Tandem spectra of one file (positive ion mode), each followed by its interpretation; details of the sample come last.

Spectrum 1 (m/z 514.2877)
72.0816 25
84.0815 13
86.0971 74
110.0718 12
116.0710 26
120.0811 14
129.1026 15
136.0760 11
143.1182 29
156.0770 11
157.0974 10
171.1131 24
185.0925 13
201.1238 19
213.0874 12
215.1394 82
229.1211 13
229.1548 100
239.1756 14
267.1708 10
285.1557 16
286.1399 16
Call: C23H40N5O8+; most likely C23H39N5O8 as [M+H]+. No structure assigned. (p = 0.98). It comes off at 559 s.
Peak assignments: 286.1399 = C12H20N3O5+; 267.1708 = C14H23N2O3+; 239.1756 = C13H23N2O2+; 229.1548 = C11H21N2O3+; 229.1211 = C13H15N3O+•; 215.1394 = C10H19N2O3+; 213.0874 = C9H13N2O4+; 201.1238 = C9H17N2O3+; 185.0925 = C8H13N2O3+; 171.1131 = C8H15N2O2+; 157.0974 = C7H13N2O2+; 156.0770 = C6H10N3O2+; 143.1182 = C7H15N2O+; 136.0760 = C8H10NO+; 129.1026 = C6H13N2O+; 120.0811 = C8H10N+; 116.0710 = C5H10NO2+; 110.0718 = C5H8N3+; 86.0971 = C5H12N+; 84.0815 = C5H10N+; 72.0816 = C4H10N+

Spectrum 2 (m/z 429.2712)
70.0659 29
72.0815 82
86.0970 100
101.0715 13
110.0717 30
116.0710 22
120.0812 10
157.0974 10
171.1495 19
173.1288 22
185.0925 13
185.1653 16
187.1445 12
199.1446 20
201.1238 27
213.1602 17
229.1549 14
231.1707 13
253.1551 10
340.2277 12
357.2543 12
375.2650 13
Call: C20H37N4O6+; most likely C20H36N4O6 as [M+H]+. No structure assigned. (p = 0.92). It comes off at 559 s.
Peak assignments: 253.1551 = C13H21N2O3+; 231.1707 = C11H23N2O3+; 229.1549 = C11H21N2O3+; 213.1602 = C11H21N2O2+; 201.1238 = C9H17N2O3+; 199.1446 = C10H19N2O2+; 187.1445 = C9H19N2O2+; 185.1653 = C10H21N2O+; 185.0925 = C8H13N2O3+; 173.1288 = C8H17N2O2+; 171.1495 = C9H19N2O+; 157.0974 = C7H13N2O2+; 120.0812 = C8H10N+; 116.0710 = C5H10NO2+; 110.0717 = C5H8N3+; 101.0715 = C4H9N2O+; 86.0970 = C5H12N+; 72.0815 = C4H10N+; 70.0659 = C4H8N+

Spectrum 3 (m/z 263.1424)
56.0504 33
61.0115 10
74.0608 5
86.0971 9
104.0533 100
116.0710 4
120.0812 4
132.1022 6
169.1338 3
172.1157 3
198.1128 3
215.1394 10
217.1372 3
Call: Composition C11H23N2O3S+; not identified further. (p = 1.00). It comes off at 561 s.
Peak assignments: 215.1394 = C10H19N2O3+; 132.1022 = C6H14NO2+; 116.0710 = C5H10NO2+; 104.0533 = C4H10NS+; 86.0971 = C5H12N+; 74.0608 = C3H8NO+; 61.0115 = C2H5S+; 56.0504 = C3H6N+

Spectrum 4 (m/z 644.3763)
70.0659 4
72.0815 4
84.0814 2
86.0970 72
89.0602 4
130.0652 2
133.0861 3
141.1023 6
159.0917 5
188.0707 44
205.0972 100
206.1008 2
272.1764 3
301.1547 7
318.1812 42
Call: Not annotated. It comes off at 561 s.

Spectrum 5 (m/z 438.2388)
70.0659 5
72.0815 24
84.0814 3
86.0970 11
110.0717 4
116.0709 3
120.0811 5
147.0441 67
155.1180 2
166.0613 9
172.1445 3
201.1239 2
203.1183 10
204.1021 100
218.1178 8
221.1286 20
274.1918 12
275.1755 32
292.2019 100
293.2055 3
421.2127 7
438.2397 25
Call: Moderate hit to Dicoumaroyl Spermidine, c1cc(O)ccc1C=CC(=O)NCCCNCCCCNC(=O)C=Cc1ccc(O)cc1; C25H31N3O4 as [M+H]+. The formula is firmer than the structure. It comes off at 561 s.
Peak assignments: 438.2397 = precursor; 421.2127 = C25H29N2O4+; 292.2019 = C16H26N3O2+; 275.1755 = C16H23N2O2+; 274.1918 = C16H24N3O+; 221.1286 = C12H17N2O2+; 204.1021 = C12H14NO2+; 203.1183 = C12H15N2O+; 172.1445 = C8H18N3O+; 147.0441 = C9H7O2+; 72.0815 = C4H10N+

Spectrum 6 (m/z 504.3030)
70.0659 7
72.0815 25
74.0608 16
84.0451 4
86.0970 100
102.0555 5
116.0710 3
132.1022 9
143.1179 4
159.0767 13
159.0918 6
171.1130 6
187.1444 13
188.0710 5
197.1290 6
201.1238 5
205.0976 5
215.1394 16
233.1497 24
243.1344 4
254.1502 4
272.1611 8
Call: Composition C22H42N5O8+; not identified further. (p = 0.98). It comes off at 561 s.
Peak assignments: 272.1611 = C12H22N3O4+; 233.1497 = C10H21N2O4+; 215.1394 = C10H19N2O3+; 205.0976 = C11H13N2O2+; 201.1238 = C9H17N2O3+; 197.1290 = C10H17N2O2+; 188.0710 = C11H10NO2+; 187.1444 = C9H19N2O2+; 171.1130 = C8H15N2O2+; 159.0918 = C10H11N2+; 159.0767 = C6H11N2O3+; 143.1179 = C7H15N2O+; 132.1022 = C6H14NO2+; 102.0555 = C4H8NO2+; 86.0970 = C5H12N+; 74.0608 = C3H8NO+; 72.0815 = C4H10N+; 70.0659 = C4H8N+

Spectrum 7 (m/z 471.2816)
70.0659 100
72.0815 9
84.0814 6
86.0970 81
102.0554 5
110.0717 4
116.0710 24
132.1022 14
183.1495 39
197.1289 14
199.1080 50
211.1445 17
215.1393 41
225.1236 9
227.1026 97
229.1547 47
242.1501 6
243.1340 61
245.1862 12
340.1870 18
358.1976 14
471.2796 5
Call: C22H39N4O7+; most likely C22H38N4O7 as [M+H]+. No structure assigned. (p = 0.99). It comes off at 561 s.
Peak assignments: 471.2796 = precursor; 358.1976 = C16H28N3O6+; 340.1870 = C16H26N3O5+; 245.1862 = C12H25N2O3+; 243.1340 = C11H19N2O4+; 242.1501 = C11H20N3O3+; 229.1547 = C11H21N2O3+; 227.1026 = C10H15N2O4+; 225.1236 = C11H17N2O3+; 215.1393 = C10H19N2O3+; 211.1445 = C11H19N2O2+; 199.1080 = C9H15N2O3+; 197.1289 = C10H17N2O2+; 183.1495 = C10H19N2O+; 132.1022 = C6H14NO2+; 116.0710 = C5H10NO2+; 110.0717 = C5H8N3+; 102.0554 = C4H8NO2+; 86.0970 = C5H12N+; 84.0814 = C5H10N+; 72.0815 = C4H10N+; 70.0659 = C4H8N+

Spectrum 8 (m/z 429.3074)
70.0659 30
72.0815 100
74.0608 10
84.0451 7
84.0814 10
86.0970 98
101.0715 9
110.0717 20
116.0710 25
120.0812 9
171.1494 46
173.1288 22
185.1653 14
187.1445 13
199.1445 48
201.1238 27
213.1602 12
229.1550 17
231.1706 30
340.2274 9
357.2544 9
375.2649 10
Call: C21H41N4O5+; most likely C21H40N4O5 as [M+H]+. No structure assigned. (p = 0.96). It comes off at 562 s.
Peak assignments: 231.1706 = C11H23N2O3+; 229.1550 = C11H21N2O3+; 213.1602 = C11H21N2O2+; 201.1238 = C9H17N2O3+; 199.1445 = C10H19N2O2+; 187.1445 = C9H19N2O2+; 185.1653 = C10H21N2O+; 173.1288 = C8H17N2O2+; 171.1494 = C9H19N2O+; 120.0812 = C8H10N+; 116.0710 = C5H10NO2+; 110.0717 = C5H8N3+; 101.0715 = C4H9N2O+; 86.0970 = C5H12N+; 84.0814 = C5H10N+; 84.0451 = C4H6NO+; 74.0608 = C3H8NO+; 72.0815 = C4H10N+; 70.0659 = C4H8N+
Possible structures for C21H40N4O5 [M+H]+ (probability): CC(C)CC(NC(=O)C(NC(=O)C(N)C(C)C)C(C)C)C(=O)NC(C(=O)O)C(C)C (in silico) 0.09; CCC(C)C(NC(=O)C(NC(=O)C(N)C(C)C)C(C)C)C(=O)NC(C(=O)O)C(C)C (in silico) 0.03; something else 0.88

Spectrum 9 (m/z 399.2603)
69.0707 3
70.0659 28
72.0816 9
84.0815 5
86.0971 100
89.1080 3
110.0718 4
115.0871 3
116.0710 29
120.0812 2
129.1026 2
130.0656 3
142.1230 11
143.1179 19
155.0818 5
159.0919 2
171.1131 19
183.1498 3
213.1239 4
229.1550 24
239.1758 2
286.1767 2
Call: C19H35N4O5+; most likely C19H34N4O5 as [M+H]+. No structure assigned. Class: Polypeptides. (p = 0.98). It comes off at 562 s.
Peak assignments: 229.1550 = C11H21N2O3+; 213.1239 = C10H17N2O3+; 171.1131 = C8H15N2O2+; 155.0818 = C7H11N2O2+; 143.1179 = C7H15N2O+; 142.1230 = C8H16NO+; 116.0710 = C5H10NO2+; 86.0971 = C5H12N+; 84.0815 = C5H10N+; 72.0816 = C4H10N+; 70.0659 = C4H8N+
Possible structures for C19H34N4O5 [M+H]+ (probability): CCC(C)C(NC(=O)CN)C(=O)NC(C(=O)N1CCCC1C(=O)O)C(C)CC (in silico) 0.07; CCC(C)C(NC(=O)CN)C(=O)NC(CC(C)C)C(=O)N1CCCC1C(=O)O (in silico) 0.06; something else 0.87

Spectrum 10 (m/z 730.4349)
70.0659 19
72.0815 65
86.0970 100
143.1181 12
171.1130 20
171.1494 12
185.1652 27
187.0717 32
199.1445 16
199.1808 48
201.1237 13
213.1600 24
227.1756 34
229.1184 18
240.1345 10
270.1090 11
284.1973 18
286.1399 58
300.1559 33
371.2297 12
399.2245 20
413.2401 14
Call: C33H60N7O11+; most likely C33H59N7O11 as [M+H]+. No structure assigned. (p = 0.98). It comes off at 562 s.
Peak assignments: 300.1559 = C13H22N3O5+; 284.1973 = C14H26N3O3+; 270.1090 = C11H16N3O5+; 240.1345 = C11H18N3O3+; 229.1184 = C10H17N2O4+; 227.1756 = C12H23N2O2+; 213.1600 = C11H21N2O2+; 201.1237 = C9H17N2O3+; 199.1808 = C11H23N2O+; 199.1445 = C10H19N2O2+; 187.0717 = C7H11N2O4+; 185.1652 = C10H21N2O+; 171.1494 = C9H19N2O+; 171.1130 = C8H15N2O2+; 143.1181 = C7H15N2O+; 86.0970 = C5H12N+; 72.0815 = C4H10N+; 70.0659 = C4H8N+

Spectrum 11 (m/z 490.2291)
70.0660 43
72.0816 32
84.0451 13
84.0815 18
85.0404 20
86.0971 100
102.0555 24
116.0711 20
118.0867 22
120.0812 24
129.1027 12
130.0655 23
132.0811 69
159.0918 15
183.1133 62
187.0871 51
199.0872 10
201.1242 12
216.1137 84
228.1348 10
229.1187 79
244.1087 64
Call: Composition C23H32N5O7+; not identified further. Class: Polypeptides. (p = 0.99). It comes off at 563 s.
Peak assignments: 244.1087 = C13H14N3O2+; 229.1187 = C10H17N2O4+; 228.1348 = C10H18N3O3+; 216.1137 = C12H14N3O+; 201.1242 = C9H17N2O3+; 199.0872 = C12H11N2O+; 187.0871 = C11H11N2O+; 183.1133 = C9H15N2O2+; 159.0918 = C10H11N2+; 132.0811 = C9H10N+; 130.0655 = C9H8N+; 129.1027 = C6H13N2O+; 120.0812 = C8H10N+; 118.0867 = C5H12NO2+; 116.0711 = C5H10NO2+; 102.0555 = C4H8NO2+; 86.0971 = C5H12N+; 85.0404 = C3H5N2O+; 84.0815 = C5H10N+; 84.0451 = C4H6NO+; 72.0816 = C4H10N+; 70.0660 = C4H8N+

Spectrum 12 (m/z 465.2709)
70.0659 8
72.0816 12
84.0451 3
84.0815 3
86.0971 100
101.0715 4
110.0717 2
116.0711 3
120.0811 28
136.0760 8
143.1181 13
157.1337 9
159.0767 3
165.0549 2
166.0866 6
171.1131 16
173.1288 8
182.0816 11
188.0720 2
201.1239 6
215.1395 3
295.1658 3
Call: Composition C23H37N4O6+; not identified further. (p = 0.97). It comes off at 565 s.
Peak assignments: 201.1239 = C9H17N2O3+; 182.0816 = C9H12NO3+; 173.1288 = C8H17N2O2+; 171.1131 = C8H15N2O2+; 166.0866 = C9H12NO2+; 157.1337 = C8H17N2O+; 143.1181 = C7H15N2O+; 136.0760 = C8H10NO+; 120.0811 = C8H10N+; 101.0715 = C4H9N2O+; 86.0971 = C5H12N+; 72.0816 = C4H10N+; 70.0659 = C4H8N+

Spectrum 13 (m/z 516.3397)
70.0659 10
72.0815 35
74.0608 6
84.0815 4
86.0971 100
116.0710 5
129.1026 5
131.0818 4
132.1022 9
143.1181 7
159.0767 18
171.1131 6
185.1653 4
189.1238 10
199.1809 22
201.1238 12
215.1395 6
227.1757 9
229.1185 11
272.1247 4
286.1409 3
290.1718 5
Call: C24H46N5O7+; most likely C24H45N5O7 as [M+H]+. No structure assigned. (p = 0.95). It comes off at 565 s.
Peak assignments: 290.1718 = C12H24N3O5+; 272.1247 = C11H18N3O5+; 229.1185 = C10H17N2O4+; 227.1757 = C12H23N2O2+; 215.1395 = C10H19N2O3+; 201.1238 = C9H17N2O3+; 199.1809 = C11H23N2O+; 189.1238 = C8H17N2O3+; 185.1653 = C10H21N2O+; 171.1131 = C8H15N2O2+; 159.0767 = C6H11N2O3+; 143.1181 = C7H15N2O+; 132.1022 = C6H14NO2+; 131.0818 = C5H11N2O2+; 129.1026 = C6H13N2O+; 116.0710 = C5H10NO2+; 86.0971 = C5H12N+; 74.0608 = C3H8NO+; 72.0815 = C4H10N+; 70.0659 = C4H8N+

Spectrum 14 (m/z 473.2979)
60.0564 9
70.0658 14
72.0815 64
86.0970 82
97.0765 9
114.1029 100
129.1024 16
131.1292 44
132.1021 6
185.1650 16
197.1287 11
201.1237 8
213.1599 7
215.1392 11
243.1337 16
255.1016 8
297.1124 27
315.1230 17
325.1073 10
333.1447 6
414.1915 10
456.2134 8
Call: C22H41N4O7+; most likely C22H40N4O7 as [M+H]+. No structure assigned. (p = 0.99). It comes off at 565 s.
Peak assignments: 243.1337 = C11H19N2O4+; 215.1392 = C10H19N2O3+; 213.1599 = C11H21N2O2+; 201.1237 = C9H17N2O3+; 197.1287 = C10H17N2O2+; 185.1650 = C10H21N2O+; 132.1021 = C6H14NO2+; 131.1292 = C5H15N4+; 129.1024 = C6H13N2O+; 114.1029 = C5H12N3+; 97.0765 = C5H9N2+; 86.0970 = C5H12N+; 72.0815 = C4H10N+; 70.0658 = C4H8N+

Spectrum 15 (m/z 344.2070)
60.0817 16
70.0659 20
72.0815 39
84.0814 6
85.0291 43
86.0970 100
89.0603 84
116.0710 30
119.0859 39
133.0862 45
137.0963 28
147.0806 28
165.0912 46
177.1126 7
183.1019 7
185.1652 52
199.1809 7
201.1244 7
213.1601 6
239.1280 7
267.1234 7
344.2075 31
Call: [M+H]+ of CAR 10:2;O2, C17H29NO6 (rule-based lipid annotation). It comes off at 566 s.
Peak assignments: 344.2075 = precursor; 267.1234 = C14H19O5+; 239.1280 = C13H19O4+; 183.1019 = C10H15O3+; 177.1126 = C8H17O4+; 165.0912 = C10H13O2+; 147.0806 = C10H11O+; 137.0963 = C9H13O+; 133.0862 = C6H13O3+; 119.0859 = C9H11+; 116.0710 = C5H10NO2+; 89.0603 = C4H9O2+; 86.0970 = C5H12N+; 85.0291 = C4H5O2+; 84.0814 = C5H10N+; 72.0815 = C4H10N+; 70.0659 = C4H8N+; 60.0817 = C3H10N+

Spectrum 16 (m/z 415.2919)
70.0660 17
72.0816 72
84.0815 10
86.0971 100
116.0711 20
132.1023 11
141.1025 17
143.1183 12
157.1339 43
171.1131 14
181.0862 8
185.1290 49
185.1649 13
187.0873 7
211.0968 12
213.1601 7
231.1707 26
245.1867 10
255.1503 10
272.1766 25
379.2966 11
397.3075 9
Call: C20H39N4O5+; most likely C20H38N4O5 as [M+H]+. No structure assigned. (p = 0.93). It comes off at 566 s.
Peak assignments: 245.1867 = C12H25N2O3+; 231.1707 = C11H23N2O3+; 213.1601 = C11H21N2O2+; 211.0968 = C11H15O4+; 187.0873 = C11H11N2O+; 185.1649 = C10H21N2O+; 185.1290 = C9H17N2O2+; 181.0862 = C10H13O3+; 171.1131 = C8H15N2O2+; 157.1339 = C8H17N2O+; 143.1183 = C7H15N2O+; 141.1025 = C7H13N2O+; 132.1023 = C6H14NO2+; 116.0711 = C5H10NO2+; 86.0971 = C5H12N+; 84.0815 = C5H10N+; 72.0816 = C4H10N+; 70.0660 = C4H8N+
Possible structures for C20H38N4O5 [M+H]+ (probability): CCC(C)C(NC(=O)C(NC(=O)C(NC(=O)C(C)N)C(C)CC)C(C)C)C(=O)O (in silico) 0.07; CCC(C)C(NC(=O)C(C)N)C(=O)NC(C(=O)NC(CC(C)C)C(=O)O)C(C)C (in silico) 0.03; something else 0.90

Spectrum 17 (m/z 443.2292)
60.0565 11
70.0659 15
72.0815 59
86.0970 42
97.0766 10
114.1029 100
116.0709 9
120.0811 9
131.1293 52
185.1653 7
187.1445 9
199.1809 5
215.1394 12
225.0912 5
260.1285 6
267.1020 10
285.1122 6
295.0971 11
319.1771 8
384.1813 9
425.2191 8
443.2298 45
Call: C23H31N4O5+; most likely C23H30N4O5 as [M+H]+. No structure assigned. (p = 0.96). It comes off at 567 s.
Peak assignments: 443.2298 = precursor; 425.2191 = C23H29N4O4+; 384.1813 = C22H26NO5+; 319.1771 = C16H23N4O3+; 295.0971 = C18H15O4+; 267.1020 = C17H15O3+; 260.1285 = C15H18NO3+; 225.0912 = C15H13O2+; 215.1394 = C10H19N2O3+; 199.1809 = C11H23N2O+; 187.1445 = C9H19N2O2+; 185.1653 = C10H21N2O+; 131.1293 = C5H15N4+; 120.0811 = C8H10N+; 116.0709 = C5H10NO2+; 114.1029 = C5H12N3+; 97.0766 = C5H9N2+; 86.0970 = C5H12N+; 72.0815 = C4H10N+; 70.0659 = C4H8N+

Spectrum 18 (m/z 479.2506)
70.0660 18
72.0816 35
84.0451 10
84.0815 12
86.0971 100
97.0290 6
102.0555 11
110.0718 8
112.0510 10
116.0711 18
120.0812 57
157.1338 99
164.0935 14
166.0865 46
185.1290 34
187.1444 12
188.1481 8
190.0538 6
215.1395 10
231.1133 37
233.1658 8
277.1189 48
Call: C23H35N4O7+; most likely C23H34N4O7 as [M+H]+. No structure assigned. (p = 0.98). It comes off at 567 s.
Peak assignments: 277.1189 = C14H17N2O4+; 233.1658 = C14H21N2O+; 231.1133 = C13H15N2O2+; 215.1395 = C10H19N2O3+; 187.1444 = C9H19N2O2+; 185.1290 = C9H17N2O2+; 166.0865 = C9H12NO2+; 157.1338 = C8H17N2O+; 120.0812 = C8H10N+; 116.0711 = C5H10NO2+; 112.0510 = C4H6N3O+; 110.0718 = C5H8N3+; 102.0555 = C4H8NO2+; 97.0290 = C5H5O2+; 86.0971 = C5H12N+; 84.0815 = C5H10N+; 84.0451 = C4H6NO+; 72.0816 = C4H10N+; 70.0660 = C4H8N+

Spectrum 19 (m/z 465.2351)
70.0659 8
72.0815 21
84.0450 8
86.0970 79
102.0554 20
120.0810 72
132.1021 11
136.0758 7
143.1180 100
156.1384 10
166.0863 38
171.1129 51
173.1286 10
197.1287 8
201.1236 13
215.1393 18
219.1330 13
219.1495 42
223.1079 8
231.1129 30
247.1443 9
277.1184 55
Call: C22H33N4O7+; most likely C22H32N4O7 as [M+H]+. No structure assigned. Class: Polypeptides. (p = 0.98). It comes off at 567 s.
Peak assignments: 277.1184 = C14H17N2O4+; 247.1443 = C14H19N2O2+; 231.1129 = C13H15N2O2+; 223.1079 = C11H15N2O3+; 219.1495 = C13H19N2O+; 215.1393 = C10H19N2O3+; 201.1236 = C9H17N2O3+; 197.1287 = C10H17N2O2+; 173.1286 = C8H17N2O2+; 171.1129 = C8H15N2O2+; 166.0863 = C9H12NO2+; 156.1384 = C9H18NO+; 143.1180 = C7H15N2O+; 136.0758 = C8H10NO+; 132.1021 = C6H14NO2+; 120.0810 = C8H10N+; 102.0554 = C4H8NO2+; 86.0970 = C5H12N+; 84.0450 = C4H6NO+; 72.0815 = C4H10N+; 70.0659 = C4H8N+
Possible structures for C22H32N4O7 [M+H]+ (probability): CCC(C)C(NC(=O)CN)C(=O)NC(CCC(=O)O)C(=O)NC(Cc1ccccc1)C(=O)O (in silico) 0.06; CC(C)CC(NC(=O)CN)C(=O)NC(CCC(=O)O)C(=O)NC(Cc1ccccc1)C(=O)O (in silico) 0.04; something else 0.90

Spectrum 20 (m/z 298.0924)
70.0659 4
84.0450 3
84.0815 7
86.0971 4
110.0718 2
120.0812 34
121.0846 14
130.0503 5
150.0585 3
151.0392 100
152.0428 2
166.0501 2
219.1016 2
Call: C13H16NO7+; most likely C13H15NO7 as [M+H]+. No structure assigned. Class: Carboxylic acids and derivatives. (p = 0.96). It comes off at 568 s.
Peak assignments: 151.0392 = C8H7O3+; 130.0503 = C5H8NO3+; 120.0812 = C8H10N+; 84.0815 = C5H10N+

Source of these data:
Organism or sample type: Mus musculus
MS platform: Q-Exactive
Study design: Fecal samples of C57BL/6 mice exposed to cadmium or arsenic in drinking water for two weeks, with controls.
Time: 2 weeks exposure
Method: nanoLC Q-Exactive positive DDA
Medium: drinking water
Material: feces
Strain: C57BL/6
Dataset: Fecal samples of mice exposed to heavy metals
